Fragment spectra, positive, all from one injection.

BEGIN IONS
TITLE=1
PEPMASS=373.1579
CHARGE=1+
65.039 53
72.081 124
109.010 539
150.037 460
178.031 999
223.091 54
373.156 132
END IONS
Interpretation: C20H24N2O3S, seen as [M+H]+. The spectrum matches Desacetyldiltiazem, c1ccc2c(c1)N(CCN(C)C)C(=O)C(O)C(c1ccc(OC)cc1)S2 (MSI level 2). No standard was run, so an isomer is possible. (Benzothiazepines). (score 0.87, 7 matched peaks). Eluted at 4.1 min.
Peak formulas, by exact mass: m/z 373.156 precursor; m/z 178.031 C9H8NOS+; m/z 150.037 C8H8NS+; m/z 109.010 C6H5S+; m/z 72.081 C4H10N+ (*CCN(C)C)

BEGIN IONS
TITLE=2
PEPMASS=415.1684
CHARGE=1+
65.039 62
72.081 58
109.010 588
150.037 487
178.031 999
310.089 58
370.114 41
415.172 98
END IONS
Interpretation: [M+H]+, C22H26N2O4S, COc1ccc(C2Sc3ccccc3N(CCN(C)C)C(=O)C2OC(C)=O)cc1, Diltiazem [level 2]. Eluted at 4.2 min.
Peak formulas, by exact mass: m/z 415.172 precursor; m/z 310.089 C18H16NO2S+; m/z 178.031 C9H8NOS+; m/z 150.037 C8H8NS+; m/z 109.010 C6H5S+; m/z 72.081 C4H10N+ (*CCN(C)C); m/z 65.039 C5H5+

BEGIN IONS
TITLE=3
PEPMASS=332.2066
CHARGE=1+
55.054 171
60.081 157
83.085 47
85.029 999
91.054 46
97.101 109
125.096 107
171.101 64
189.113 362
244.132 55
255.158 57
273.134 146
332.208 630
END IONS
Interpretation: CAR 9:1;O2, C16H29NO6, [M+H]+; acylcarnitine by its class-specific fragments. Only the carbons, unsaturation and extra oxygens of the chain are known. Eluted at 5.3 min.
Peak formulas, by exact mass: m/z 332.208 precursor; m/z 273.134 C13H21O6+ loss of C3H9N; m/z 189.113 C9H17O4+; m/z 125.096 C8H13O+; m/z 97.101 C7H13+; m/z 91.054 C7H7+; m/z 85.029 C4H5O2+; m/z 83.085 C6H11+; m/z 60.081 C3H10N+; m/z 55.054 C4H7+

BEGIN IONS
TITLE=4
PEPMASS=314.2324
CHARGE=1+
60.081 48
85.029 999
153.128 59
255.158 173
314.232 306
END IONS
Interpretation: [M]+ of C17H32NO4. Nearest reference: CAR 10:1; the fit is partial. Compound class: acylcarnitine. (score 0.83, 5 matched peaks). Eluted at 4.5 min.
Peak formulas, by exact mass: m/z 314.232 precursor; m/z 153.128 C10H17O+; m/z 85.029 C4H5O2+; m/z 60.081 C3H10N+

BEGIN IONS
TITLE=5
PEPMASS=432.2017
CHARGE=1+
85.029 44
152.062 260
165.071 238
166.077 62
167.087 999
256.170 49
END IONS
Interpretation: C23H29NO7, seen as [M+H]+. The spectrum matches Diphenhydramine N-glucuronide, c1(C(OCC[N+](C)(C)C2OC(C(=O)[O-])C(O)C(O)C2O)c2ccccc2)ccccc1 (MSI level 2). Compound class: Organic oxygen compounds > Organooxygen compounds. Eluted at 4.6 min.
Peak formulas, by exact mass: m/z 167.087 C13H11+ (*C(c1ccccc1)c1ccccc1); m/z 165.071 C13H9+; m/z 152.062 C12H8+•; m/z 85.029 C4H5O2+

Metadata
Source: Homo sapiens
MS platform: Q Exactive
Clinical group: resistant hypertension patients
Method: pHILIC, Q Exactive, positive mode MS/MS
Material: urine
Smoking: NonSmoker
Extract: chloroform/methanol/water (1:3:1)
Study: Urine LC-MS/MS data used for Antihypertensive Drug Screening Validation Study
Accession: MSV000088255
